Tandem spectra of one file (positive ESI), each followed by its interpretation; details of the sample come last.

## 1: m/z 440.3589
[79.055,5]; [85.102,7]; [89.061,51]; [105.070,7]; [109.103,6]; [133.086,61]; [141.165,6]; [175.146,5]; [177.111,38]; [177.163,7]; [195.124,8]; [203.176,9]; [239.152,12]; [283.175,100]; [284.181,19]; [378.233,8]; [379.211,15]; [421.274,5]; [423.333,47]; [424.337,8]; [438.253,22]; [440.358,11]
Likely formula C22H46O7 ([M+NH4]+, ion C22H50NO7+). Likely class: Organooxygen compounds. (p = 0.97). Retention 4.3 min.
Annotated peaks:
  79.055 C6H7+
  85.102 C6H13+
  89.061 C4H9O2+
  105.070 C8H9+
  109.103 C8H13+
  133.086 C6H13O3+
  141.165 C10H21+
  177.111 C8H17O4+
  177.163 C13H21+
  195.124 C8H19O5+
  283.175 C12H27O7+
  423.333 C22H47O7+ (loss of NH3)
  440.358 precursor
Ranked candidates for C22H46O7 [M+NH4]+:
  0.18 CCCCCCCCCCOCCOCCOCCOCCOCCOCCO
  0.04 CCCCCCCC(C)COCCOCCOCCOCCOCCOCCO
  0.78 not listed

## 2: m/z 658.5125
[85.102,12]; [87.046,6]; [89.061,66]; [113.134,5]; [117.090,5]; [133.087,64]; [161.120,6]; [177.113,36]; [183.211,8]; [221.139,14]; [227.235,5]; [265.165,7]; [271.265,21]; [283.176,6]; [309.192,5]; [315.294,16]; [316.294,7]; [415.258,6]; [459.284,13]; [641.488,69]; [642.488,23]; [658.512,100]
Ion formula C33H72NO11+; adduct and structure open. Likely class: Organooxygen compounds. (p = 0.99). Retention 5.3 min.
Annotated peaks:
  85.102 C6H13+
  89.061 C4H9O2+
  113.134 C8H17+
  117.090 C6H13O2+
  133.087 C6H13O3+
  177.113 C8H17O4+
  183.211 C13H27+
  221.139 C10H21O5+
  227.235 C15H31O+
  265.165 C12H25O6+
  271.265 C17H35O2+
  283.176 C12H27O7+
  309.192 C14H29O7+
  415.258 C18H39O10+
  459.284 C20H43O11+
  641.488 C33H69O11+ (loss of NH3)
  658.512 precursor

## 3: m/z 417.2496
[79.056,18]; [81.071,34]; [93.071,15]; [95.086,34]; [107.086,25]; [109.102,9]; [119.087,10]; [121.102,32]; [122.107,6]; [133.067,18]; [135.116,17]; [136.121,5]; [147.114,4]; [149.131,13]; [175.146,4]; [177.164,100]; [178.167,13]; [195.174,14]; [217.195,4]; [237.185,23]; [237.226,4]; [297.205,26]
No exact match. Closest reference: Linarionoside B, CC1=C(CCC(C)OC2OC(CO)C(O)C(O)C2O)C(C)(C)CC(O)C1 ([M+H]+ 375.2377), shifted by +42.0106 (+C2H2O). 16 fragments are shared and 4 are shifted. Likely C21H36O8, observed as [M+H]+. The link is tentative. Retention 4.1 min.
Annotated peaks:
  79.056 C6H7+
  81.071 C6H9+
  93.071 C7H9+
  95.086 C7H11+
  107.086 C8H11+
  109.102 C8H13+
  119.087 C9H11+
  121.102 C9H13+
  133.067 C9H9O+
  135.116 C10H15+
  149.131 C11H17+
  177.164 C13H21+
  195.174 C13H23O+
  237.185 C15H25O2+

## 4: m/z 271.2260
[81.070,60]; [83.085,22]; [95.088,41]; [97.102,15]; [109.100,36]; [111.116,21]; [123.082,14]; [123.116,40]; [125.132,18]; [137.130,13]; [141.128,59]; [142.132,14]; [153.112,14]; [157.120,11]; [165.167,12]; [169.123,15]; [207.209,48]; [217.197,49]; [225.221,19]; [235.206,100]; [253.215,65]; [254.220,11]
Ion formula C16H31O3+; adduct and structure open. (p = 0.98). Retention 4.7 min.
Annotated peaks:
  81.070 C6H9+
  83.085 C6H11+
  97.102 C7H13+
  109.100 C8H13+
  111.116 C8H15+
  123.082 C8H11O+
  123.116 C9H15+
  125.132 C9H17+
  141.128 C9H17O+
  169.123 C10H17O2+
  207.209 C15H27+ (loss of CH2O2 + H2O)
  217.197 C16H25+ (loss of 3 H2O)
  225.221 C15H29O+ (loss of CH2O2)
  235.206 C16H27O+ (loss of 2 H2O)
  253.215 C16H29O2+ (loss of H2O)

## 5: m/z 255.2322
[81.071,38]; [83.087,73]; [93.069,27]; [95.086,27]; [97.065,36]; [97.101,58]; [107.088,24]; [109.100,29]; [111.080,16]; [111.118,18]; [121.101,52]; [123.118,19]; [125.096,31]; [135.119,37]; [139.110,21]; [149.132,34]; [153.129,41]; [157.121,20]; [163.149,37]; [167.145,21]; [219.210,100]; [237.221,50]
Ion formula C16H31O2+; adduct and structure open. (p = 1.00). Retention 4.4 min.
Annotated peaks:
  81.071 C6H9+
  83.087 C6H11+
  93.069 C7H9+
  95.086 C7H11+
  97.065 C6H9O+
  97.101 C7H13+
  109.100 C8H13+
  111.080 C7H11O+
  111.118 C8H15+
  121.101 C9H13+
  123.118 C9H15+
  125.096 C8H13O+
  135.119 C10H15+
  139.110 C9H15O+
  153.129 C10H17O+
  157.121 C9H17O2+ (loss of C7H14)
  219.210 C16H27+ (loss of 2 H2O)
  237.221 C16H29O+ (loss of H2O)

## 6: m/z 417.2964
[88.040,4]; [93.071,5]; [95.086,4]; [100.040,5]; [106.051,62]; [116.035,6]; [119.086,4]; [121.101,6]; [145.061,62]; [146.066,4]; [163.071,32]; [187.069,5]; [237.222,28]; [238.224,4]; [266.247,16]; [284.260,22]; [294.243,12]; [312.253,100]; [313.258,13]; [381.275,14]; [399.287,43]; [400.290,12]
Likely formula C21H40N2O6 ([M+H]+, ion C21H41N2O6+). Likely class: Carboxylic acids and derivatives. (p = 0.97). Retention 4.3 min.
Annotated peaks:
  88.040 C3H6NO2+
  93.071 C7H9+
  95.086 C7H11+
  100.040 C4H6NO2+
  106.051 C3H8NO3+
  116.035 C4H6NO3+
  119.086 C9H11+
  121.101 C9H13+
  145.061 C5H9N2O3+
  163.071 C5H11N2O4+
  237.222 C16H29O+
  266.247 C17H32NO+
  284.260 C17H34NO2+
  294.243 C18H32NO2+
  312.253 C18H34NO3+
  381.275 C21H37N2O4+ (loss of 2 H2O)
  399.287 C21H39N2O5+ (loss of H2O)
Ranked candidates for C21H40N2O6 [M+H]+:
  0.20 CCCCCCCCCCCCCC(O)CC(=O)NCC(=O)NC(CO)C(=O)O (in silico)
  0.04 CC(C)CCCCCCCCCCC(O)CC(=O)NCC(=O)NC(CO)C(=O)O (in silico)
  0.76 not listed

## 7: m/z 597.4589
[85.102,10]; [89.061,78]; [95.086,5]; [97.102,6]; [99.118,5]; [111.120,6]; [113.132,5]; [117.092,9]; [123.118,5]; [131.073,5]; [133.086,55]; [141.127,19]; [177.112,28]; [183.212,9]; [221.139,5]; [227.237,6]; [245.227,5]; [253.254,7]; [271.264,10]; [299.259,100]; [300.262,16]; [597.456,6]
Likely formula C31H64O10 ([M+H]+, ion C31H65O10+). Likely class: Organooxygen compounds. (p = 0.91). Retention 5.3 min.
Annotated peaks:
  85.102 C6H13+
  89.061 C4H9O2+
  95.086 C7H11+
  97.102 C7H13+
  99.118 C7H15+
  113.132 C8H17+
  117.092 C6H13O2+
  123.118 C9H15+
  133.086 C6H13O3+
  141.127 C9H17O+
  177.112 C8H17O4+
  183.212 C13H27+
  221.139 C10H21O5+
  227.237 C15H31O+
  245.227 C18H29+
  253.254 C17H33O+
  271.264 C17H35O2+
  299.259 C18H35O3+
  597.456 precursor
Ranked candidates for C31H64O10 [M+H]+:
  0.25 CCCCCCCCCCCCCOCCOCCOCCOCCOCCOCCOCCOCCOCCO
  0.04 CC(C)CCCCCCCCCCOCCOCCOCCOCCOCCOCCOCCOCCOCCO
  0.03 CCCCCCCCCCC(C)COCCOCCOCCOCCOCCOCCOCCOCCOCCO
  0.68 not listed

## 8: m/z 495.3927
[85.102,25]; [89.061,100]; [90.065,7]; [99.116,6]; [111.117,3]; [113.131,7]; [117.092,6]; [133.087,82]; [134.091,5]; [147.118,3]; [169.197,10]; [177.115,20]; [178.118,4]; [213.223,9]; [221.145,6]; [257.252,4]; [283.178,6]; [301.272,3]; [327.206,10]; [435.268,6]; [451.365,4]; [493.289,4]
Likely formula C26H54O8 ([M+H]+, ion C26H55O8+). Likely class: Organooxygen compounds. (p = 0.97). Retention 5.0 min.
Annotated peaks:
  85.102 C6H13+
  89.061 C4H9O2+
  99.116 C7H15+
  113.131 C8H17+
  117.092 C6H13O2+
  133.087 C6H13O3+
  169.197 C12H25+
  213.223 C14H29O+
  283.178 C12H27O7+
  451.365 C24H51O7+ (loss of C2H4O)
Ranked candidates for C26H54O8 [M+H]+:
  0.49 Dodecylheptaglycol, CCCCCCCCCCCCOCCOCCOCCOCCOCCOCCOCCO
  0.51 not listed

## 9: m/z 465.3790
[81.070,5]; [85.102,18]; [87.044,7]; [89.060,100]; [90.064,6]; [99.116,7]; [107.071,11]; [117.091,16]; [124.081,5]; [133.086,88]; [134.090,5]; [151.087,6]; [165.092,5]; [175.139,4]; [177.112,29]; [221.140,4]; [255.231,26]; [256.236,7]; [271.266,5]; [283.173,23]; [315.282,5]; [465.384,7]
Likely formula C25H52O7 ([M+H]+, ion C25H53O7+). (p = 0.94). Retention 5.5 min.
Annotated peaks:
  81.070 C6H9+
  85.102 C6H13+
  87.044 C4H7O2+
  99.116 C7H15+
  107.071 C4H11O3+
  117.091 C6H13O2+
  165.092 C10H13O2+
  255.231 C16H31O2+
  271.266 C17H35O2+
  283.173 C12H27O7+
  465.384 precursor
Ranked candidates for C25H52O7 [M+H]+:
  0.30 CCCCCCCCCCCCCOCCOCCOCCOCCOCCOCCO
  0.05 CC(C)CCCCCCCCCCOCCOCCOCCOCCOCCOCCO
  0.65 not listed

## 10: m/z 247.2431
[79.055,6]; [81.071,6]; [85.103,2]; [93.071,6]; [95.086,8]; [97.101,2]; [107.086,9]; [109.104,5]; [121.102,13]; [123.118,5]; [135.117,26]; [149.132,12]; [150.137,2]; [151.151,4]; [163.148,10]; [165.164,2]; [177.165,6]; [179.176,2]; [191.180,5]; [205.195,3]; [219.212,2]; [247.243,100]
Ion formula C18H31+; adduct and structure open. (p = 1.00). Retention 5.2 min.
Annotated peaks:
  79.055 C6H7+
  81.071 C6H9+
  85.103 C6H13+
  93.071 C7H9+
  95.086 C7H11+
  97.101 C7H13+
  107.086 C8H11+
  121.102 C9H13+
  123.118 C9H15+
  135.117 C10H15+
  149.132 C11H17+ (loss of C7H14)
  163.148 C12H19+ (loss of C6H12)
  165.164 C12H21+ (loss of C6H10)
  177.165 C13H21+ (loss of C5H10)
  191.180 C14H23+ (loss of C4H8)
  205.195 C15H25+ (loss of C3H6)
  219.212 C16H27+ (loss of C2H4)
  247.243 precursor

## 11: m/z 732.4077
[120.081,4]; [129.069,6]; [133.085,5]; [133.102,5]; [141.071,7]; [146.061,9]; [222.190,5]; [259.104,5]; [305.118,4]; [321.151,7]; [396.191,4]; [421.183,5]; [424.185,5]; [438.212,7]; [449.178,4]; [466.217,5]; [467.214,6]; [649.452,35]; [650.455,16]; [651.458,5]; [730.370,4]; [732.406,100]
Unknown. Retention 3.9 min.

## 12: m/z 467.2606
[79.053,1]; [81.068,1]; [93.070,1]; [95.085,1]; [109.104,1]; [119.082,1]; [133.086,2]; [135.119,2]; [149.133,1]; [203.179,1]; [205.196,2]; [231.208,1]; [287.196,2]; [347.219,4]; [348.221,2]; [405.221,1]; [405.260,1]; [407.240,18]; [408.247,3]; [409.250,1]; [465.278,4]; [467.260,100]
Likely formula C23H40O8 ([M+Na]+, ion C23H40NaO8+). (p = 0.91). Retention 4.6 min.
Annotated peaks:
  93.070 C7H9+
  133.086 C6H13O3+
  135.119 C10H15+
  149.133 C11H17+
  205.196 C15H25+
  287.196 C17H28NaO2+
  405.221 C21H34NaO6+ (loss of C2H6O2)
  405.260 C22H38NaO5+ (loss of CH2O3)
  407.240 C21H36NaO6+ (loss of C2H4O2)
  467.260 precursor

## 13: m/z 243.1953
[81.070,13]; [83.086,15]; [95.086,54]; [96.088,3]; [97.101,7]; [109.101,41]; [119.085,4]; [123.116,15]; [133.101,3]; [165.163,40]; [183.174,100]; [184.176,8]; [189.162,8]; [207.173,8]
Level 3: related to FA 12:1;O, with +C2H4 (+28.0313 Da). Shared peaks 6, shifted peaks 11. Formula C14H26O3, [M+H]+. Suggests C2H4 more (chain two carbons longer, or two methyls). The link is tentative. Retention 4.5 min.
Annotated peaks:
  81.070 C6H9+
  83.086 C6H11+
  95.086 C7H11+
  97.101 C7H13+
  109.101 C8H13+
  119.085 C9H11+
  123.116 C9H15+
  133.101 C10H13+
  165.163 C12H21+ (loss of C2H6O3)
  183.174 C12H23O+ (loss of C2H4O2)
  189.162 C14H21+ (loss of 3 H2O)
  207.173 C14H23O+ (loss of 2 H2O)

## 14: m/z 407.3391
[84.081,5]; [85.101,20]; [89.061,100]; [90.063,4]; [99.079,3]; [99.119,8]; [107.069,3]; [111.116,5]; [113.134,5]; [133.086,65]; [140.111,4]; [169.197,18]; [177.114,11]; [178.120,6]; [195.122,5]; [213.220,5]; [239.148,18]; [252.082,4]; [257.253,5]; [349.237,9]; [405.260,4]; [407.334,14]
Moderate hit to Laureth-5, CCCCCCCCCCCCOCCOCCOCCOCCOCCO; C22H46O6 as [M+H]+. The formula is firmer than the structure. Branching and double-bond position are not determined by this spectrum. (Organooxygen compounds). Retention 5.1 min.
Annotated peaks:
  85.101 C6H13+
  111.116 C8H15+
  113.134 C8H17+
  169.197 C12H25+
  195.122 C8H19O5+
  239.148 C10H23O6+
  407.334 precursor

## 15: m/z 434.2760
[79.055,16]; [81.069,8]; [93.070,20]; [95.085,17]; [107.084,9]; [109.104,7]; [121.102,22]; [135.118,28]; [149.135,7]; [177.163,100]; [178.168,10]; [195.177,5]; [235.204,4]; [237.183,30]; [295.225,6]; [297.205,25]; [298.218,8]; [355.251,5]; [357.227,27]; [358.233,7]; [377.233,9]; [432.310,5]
Likely formula C21H36O8 ([M+NH4]+, ion C21H40NO8+). Likely class: Carboxylic acids and derivatives. (p = 0.97). Retention 4.1 min.
Annotated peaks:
  79.055 C6H7+
  81.069 C6H9+
  93.070 C7H9+
  95.085 C7H11+
  107.084 C8H11+
  121.102 C9H13+
  135.118 C10H15+
  177.163 C13H21+
  195.177 C13H23O+
  235.204 C16H27O+
  237.183 C15H25O2+
  295.225 C18H31O3+
  297.205 C17H29O4+
  298.218 C20H28NO+
  355.251 C20H35O5+ (loss of CH5NO3)
  357.227 C19H33O6+ (loss of C2H7NO2)
Ranked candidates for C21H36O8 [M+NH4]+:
  0.07 [7-acetyloxy-4,4-bis(3-acetyloxypropyl)heptyl] acetate, CC(=O)OCCCC(CCCOC(C)=O)(CCCOC(C)=O)CCCOC(C)=O
  0.05 [(2S,3S,4R)-2,3,4-triacetyloxytridecyl] acetate, CCCCCCCCCC(OC(C)=O)C(OC(C)=O)C(COC(C)=O)OC(C)=O
  0.88 not listed

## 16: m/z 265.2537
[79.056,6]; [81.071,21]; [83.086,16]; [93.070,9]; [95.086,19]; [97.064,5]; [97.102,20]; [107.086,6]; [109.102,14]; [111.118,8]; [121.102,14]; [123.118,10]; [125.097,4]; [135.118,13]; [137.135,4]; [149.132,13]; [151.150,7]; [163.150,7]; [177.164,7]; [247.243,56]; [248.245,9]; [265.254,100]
Ion formula C18H33O+; adduct and structure open. Likely class: Fatty Acyls. (p = 1.00). Retention 5.2 min.
Annotated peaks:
  79.056 C6H7+
  81.071 C6H9+
  83.086 C6H11+
  93.070 C7H9+
  95.086 C7H11+
  97.064 C6H9O+
  97.102 C7H13+
  107.086 C8H11+
  109.102 C8H13+
  111.118 C8H15+
  121.102 C9H13+
  123.118 C9H15+
  125.097 C8H13O+
  135.118 C10H15+
  149.132 C11H17+
  151.150 C11H19+
  163.150 C12H19+
  177.164 C13H21+ (loss of C5H12O)
  247.243 C18H31+ (loss of H2O)
  265.254 precursor

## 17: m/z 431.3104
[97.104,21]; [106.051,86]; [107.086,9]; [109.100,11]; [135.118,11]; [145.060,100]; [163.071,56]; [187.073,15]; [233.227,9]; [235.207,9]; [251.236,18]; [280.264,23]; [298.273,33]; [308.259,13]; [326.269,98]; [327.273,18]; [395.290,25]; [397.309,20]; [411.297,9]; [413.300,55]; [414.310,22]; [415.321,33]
Likely formula C22H42N2O6 ([M+H]+, ion C22H43N2O6+). (p = 0.96). Retention 4.5 min.
Annotated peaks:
  106.051 C3H8NO3+
  107.086 C8H11+
  109.100 C8H13+
  135.118 C10H15+
  145.060 C5H9N2O3+
  163.071 C5H11N2O4+
  187.073 C7H11N2O4+
  233.227 C17H29+
  235.207 C16H27O+
  251.236 C17H31O+
  280.264 C18H34NO+
  298.273 C18H36NO2+
  308.259 C19H34NO2+
  326.269 C19H36NO3+
  395.290 C22H39N2O4+ (loss of 2 H2O)
  413.300 C22H41N2O5+ (loss of H2O)
Ranked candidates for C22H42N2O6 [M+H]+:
  0.46 N-3-hydroxy-13-methyl-hexadecanoyl glycyl-serine, CC(C)CCCCCCCCCCCC(O)CC(=O)NCC(=O)NC(CO)C(=O)O
  0.04 CCCCCCCCCCCCCCC(O)CC(=O)NCC(=O)NC(CO)C(=O)O (in silico)
  0.50 not listed

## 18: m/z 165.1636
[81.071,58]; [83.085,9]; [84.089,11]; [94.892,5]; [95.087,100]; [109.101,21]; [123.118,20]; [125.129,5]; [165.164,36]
Ion formula C12H21+; adduct and structure open. (p = 1.00). Retention 4.5 min.
Annotated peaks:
  81.071 C6H9+ (loss of C6H12)
  83.085 C6H11+ (loss of C6H10)
  95.087 C7H11+ (loss of C5H10)
  109.101 C8H13+ (loss of C4H8)
  123.118 C9H15+ (loss of C3H6)
  165.164 precursor
Ranked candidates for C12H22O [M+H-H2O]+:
  0.24 Geosmin, CC1CCCC2(C)CCCCC12O
  0.10 2,4,8-trimethylnona-2,7-dien-4-ol, CC(C)=CCCC(C)(O)C=C(C)C
  0.05 3,7-dimethyldeca-1,6-dien-3-ol, C=CC(C)(O)CCC=C(C)CCC
  0.61 not listed

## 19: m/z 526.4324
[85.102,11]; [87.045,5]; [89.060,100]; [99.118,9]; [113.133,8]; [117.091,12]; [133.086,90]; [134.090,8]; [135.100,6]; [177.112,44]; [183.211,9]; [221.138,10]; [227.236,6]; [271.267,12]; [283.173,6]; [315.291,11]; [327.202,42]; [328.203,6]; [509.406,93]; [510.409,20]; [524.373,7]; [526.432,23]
Likely formula C27H56O8 ([M+NH4]+, ion C27H60NO8+). (p = 0.90). Retention 5.4 min.
Annotated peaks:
  85.102 C6H13+
  87.045 C4H7O2+
  99.118 C7H15+
  113.133 C8H17+
  117.091 C6H13O2+
  183.211 C13H27+
  227.236 C15H31O+
  271.267 C17H35O2+
  283.173 C12H27O7+
  327.202 C14H31O8+
  509.406 C27H57O8+ (loss of NH3)
  526.432 precursor
Ranked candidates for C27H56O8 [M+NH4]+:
  0.23 CCCCCCCCCCCCCOCCOCCOCCOCCOCCOCCOCCO
  0.16 CC(C)CCCCCCCCCCOCCOCCOCCOCCOCCOCCOCCO
  0.61 not listed

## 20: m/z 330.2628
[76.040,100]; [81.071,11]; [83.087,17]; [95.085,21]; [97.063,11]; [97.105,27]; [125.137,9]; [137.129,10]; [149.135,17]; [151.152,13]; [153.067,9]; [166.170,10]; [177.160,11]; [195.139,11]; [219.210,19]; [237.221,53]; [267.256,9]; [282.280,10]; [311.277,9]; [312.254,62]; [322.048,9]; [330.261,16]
Ion formula C18H36NO4+; adduct and structure open. Likely class: Carboxylic acids and derivatives. (p = 1.00). Retention 4.7 min.
Annotated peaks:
  76.040 C2H6NO2+
  81.071 C6H9+
  83.087 C6H11+
  95.085 C7H11+
  97.063 C6H9O+
  219.210 C16H27+
  237.221 C16H29O+ (loss of C2H7NO3)
  312.254 C18H34NO3+ (loss of H2O)
Ranked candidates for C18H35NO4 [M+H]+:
  0.15 3-hydroxyhexadecanoyl glycine, CCCCCCCCCCCCCC(O)CC(=O)NCC(=O)O
  0.85 not listed

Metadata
Sample origin: Homo sapiens
Instrument: maXis
Study design: Fecal swab extracts from citizen-science participants were profiled by untargeted LC-MS/MS. The design compares people who reported no antibiotic use in the past year with those who used antibiotics recently.
Method: RP C18 LC-MS/MS positive, maXis qTOF
Extract: 90% ethanol
Material: feces (swab extract)
Dataset: AMG 500 antibiotics 09222016
